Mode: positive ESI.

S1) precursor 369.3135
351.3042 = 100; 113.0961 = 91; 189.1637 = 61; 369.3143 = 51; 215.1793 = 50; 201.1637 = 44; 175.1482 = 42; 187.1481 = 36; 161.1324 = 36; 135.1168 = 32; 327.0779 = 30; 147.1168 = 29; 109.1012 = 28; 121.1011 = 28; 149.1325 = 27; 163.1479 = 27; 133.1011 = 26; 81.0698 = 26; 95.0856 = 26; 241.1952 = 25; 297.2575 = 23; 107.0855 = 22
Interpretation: Composition C26H41O+; not identified further. Estimated probability 1.00. Eluted at 481 s.
Ranked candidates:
- CCC(=O)CCC(C)C1CCC2C3CC=C4CC(O)CCC4(C)C3CCC12C as [M+H-H2O]+: 0.13
- CCC(=O)CCC(C)C1CCC2C3CC(O)C4CC(O)CCC4(C)C3CCC12C as [M+H-2H2O]+ (in silico): 0.04
- CCC(=O)CCC(C)C1CCC2C3C(O)CC4CC(O)CCC4(C)C3CCC12C as [M+H-2H2O]+ (in silico): 0.03
- other: 0.80

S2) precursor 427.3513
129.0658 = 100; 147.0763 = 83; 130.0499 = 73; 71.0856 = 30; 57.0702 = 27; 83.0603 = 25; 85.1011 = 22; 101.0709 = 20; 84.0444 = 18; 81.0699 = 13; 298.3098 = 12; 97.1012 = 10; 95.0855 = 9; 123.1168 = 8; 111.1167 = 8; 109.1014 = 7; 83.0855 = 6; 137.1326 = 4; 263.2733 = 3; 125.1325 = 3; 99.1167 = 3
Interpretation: C24H47N2O4+; most likely C24H46N2O4 as [M+H]+. No structure assigned. Likely class: Carboxylic acids and derivatives. Estimated probability 0.95. Eluted at 483 s.
Ranked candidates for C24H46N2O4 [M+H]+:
- 5-amino-2-(nonadecanoylamino)-5-oxopentanoic acid, CCCCCCCCCCCCCCCCCCC(=O)NC(CCC(N)=O)C(=O)O (in silico): 0.12
- other: 0.88

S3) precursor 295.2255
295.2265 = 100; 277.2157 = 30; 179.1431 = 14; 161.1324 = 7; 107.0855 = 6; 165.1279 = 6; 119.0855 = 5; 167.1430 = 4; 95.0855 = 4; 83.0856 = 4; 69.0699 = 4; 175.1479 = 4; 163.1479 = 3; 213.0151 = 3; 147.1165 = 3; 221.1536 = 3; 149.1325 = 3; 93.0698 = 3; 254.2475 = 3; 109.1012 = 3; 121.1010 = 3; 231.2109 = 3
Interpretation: C18H31O3+; most likely C18H30O3 as [M+H]+. No structure assigned. Estimated probability 0.94. Eluted at 484 s.
Ranked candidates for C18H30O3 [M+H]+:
- 3,4-Dimethyl-5-pentyl-2-furanheptanoic acid, CCCCCc1oc(CCCCCCC(=O)O)c(C)c1C: 0.45
- CCCCCC1=C(CCCCCCCC(=O)O)CCC1=O (in silico): 0.03
- other: 0.52

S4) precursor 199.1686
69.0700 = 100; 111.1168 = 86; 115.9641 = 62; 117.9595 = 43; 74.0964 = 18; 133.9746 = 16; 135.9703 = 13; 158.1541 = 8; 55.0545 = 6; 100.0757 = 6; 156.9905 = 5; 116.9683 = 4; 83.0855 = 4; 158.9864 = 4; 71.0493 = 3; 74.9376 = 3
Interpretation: Composition C12H23O2+; not identified further. Estimated probability 0.95. Eluted at 487 s.

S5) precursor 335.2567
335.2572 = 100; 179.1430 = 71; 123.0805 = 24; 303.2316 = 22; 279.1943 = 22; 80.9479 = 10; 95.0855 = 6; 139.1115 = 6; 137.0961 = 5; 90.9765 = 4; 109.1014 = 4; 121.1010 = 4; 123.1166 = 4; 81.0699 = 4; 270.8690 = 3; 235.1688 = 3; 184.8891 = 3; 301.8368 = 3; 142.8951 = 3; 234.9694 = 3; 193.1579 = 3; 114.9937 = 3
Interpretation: Composition C21H35O3+; not identified further. Estimated probability 0.99. Eluted at 489 s.

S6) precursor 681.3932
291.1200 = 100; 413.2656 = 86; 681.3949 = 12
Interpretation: Not annotated. Eluted at 492 s.

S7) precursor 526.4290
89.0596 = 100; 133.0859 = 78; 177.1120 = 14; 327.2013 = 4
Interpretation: C27H60NO8+; most likely C27H56O8 as [M+NH4]+. No structure assigned. Likely class: Organooxygen compounds. Estimated probability 0.98. Eluted at 502 s.
Ranked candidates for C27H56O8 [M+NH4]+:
- CCCCCCCCCCCCCOCCOCCOCCOCCOCCOCCOCCO: 0.19
- CCCCCCCCCCCC(C)OCCOCCOCCOCCOCCOCCOCCO (in silico): 0.10
- other: 0.71

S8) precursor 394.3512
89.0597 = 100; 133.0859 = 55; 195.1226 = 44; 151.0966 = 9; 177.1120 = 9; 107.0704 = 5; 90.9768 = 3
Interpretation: C21H48NO5+; most likely C21H44O5 as [M+NH4]+. No structure assigned. Estimated probability 0.97. Eluted at 504 s.
Ranked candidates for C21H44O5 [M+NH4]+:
- 2-[2-[2-(2-tridecoxyethoxy)ethoxy]ethoxy]ethanol, CCCCCCCCCCCCCOCCOCCOCCOCCO: 0.13
- 2-[2-[2-(2-tridecan-7-yloxyethoxy)ethoxy]ethoxy]ethanol, CCCCCCC(CCCCCC)OCCOCCOCCOCCO: 0.06
- CCCCCCCCCCCC(C)OCCOCCOCCOCCO (in silico): 0.04
- other: 0.77

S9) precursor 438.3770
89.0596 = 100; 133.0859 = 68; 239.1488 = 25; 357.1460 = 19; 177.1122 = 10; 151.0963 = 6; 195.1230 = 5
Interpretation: C23H52NO6+; most likely C23H48O6 as [M+NH4]+. No structure assigned. Estimated probability 0.94. Eluted at 504 s.
Ranked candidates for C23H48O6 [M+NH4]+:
- 2-[2-[2-[2-(2-tridecoxyethoxy)ethoxy]ethoxy]ethoxy]ethanol, CCCCCCCCCCCCCOCCOCCOCCOCCOCCO: 0.30
- other: 0.70

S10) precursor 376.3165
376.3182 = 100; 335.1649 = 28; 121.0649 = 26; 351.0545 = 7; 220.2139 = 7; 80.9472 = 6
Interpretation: No confident match or formula. Eluted at 514 s.

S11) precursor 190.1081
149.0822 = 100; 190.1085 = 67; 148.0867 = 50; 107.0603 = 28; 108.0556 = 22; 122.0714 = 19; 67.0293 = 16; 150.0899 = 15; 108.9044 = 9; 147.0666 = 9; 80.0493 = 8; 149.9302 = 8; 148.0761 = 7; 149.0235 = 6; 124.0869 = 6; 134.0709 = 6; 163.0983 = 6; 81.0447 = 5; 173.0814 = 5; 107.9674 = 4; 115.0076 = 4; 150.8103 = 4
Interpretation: Composition C9H12N5+; not identified further. Estimated probability 1.00. Eluted at 515 s.

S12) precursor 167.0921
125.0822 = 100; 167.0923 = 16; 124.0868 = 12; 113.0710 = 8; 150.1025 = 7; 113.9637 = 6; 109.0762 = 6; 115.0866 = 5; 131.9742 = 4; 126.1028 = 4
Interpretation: C7H11N4O+; most likely C7H10N4O as [M+H]+. No structure assigned. Likely class: Organonitrogen compounds. Estimated probability 0.93. Eluted at 516 s.
Ranked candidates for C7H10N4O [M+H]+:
- CC(=O)Nc1nc(C)nc(C)n1 (in silico): 0.06
- CC(=O)Nc1nnc(C)c(C)n1 (in silico): 0.05
- N-[6-(methylamino)pyrimidin-4-yl]acetamide, CNc1cc(NC(C)=O)ncn1: 0.04
- other: 0.85

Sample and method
Organism: Panthera leo
Mass spectrometer: Q Exactive
Material: feces
Method: LC-MS/MS, Q Exactive, DDA
Extract: 50% methanol
Study: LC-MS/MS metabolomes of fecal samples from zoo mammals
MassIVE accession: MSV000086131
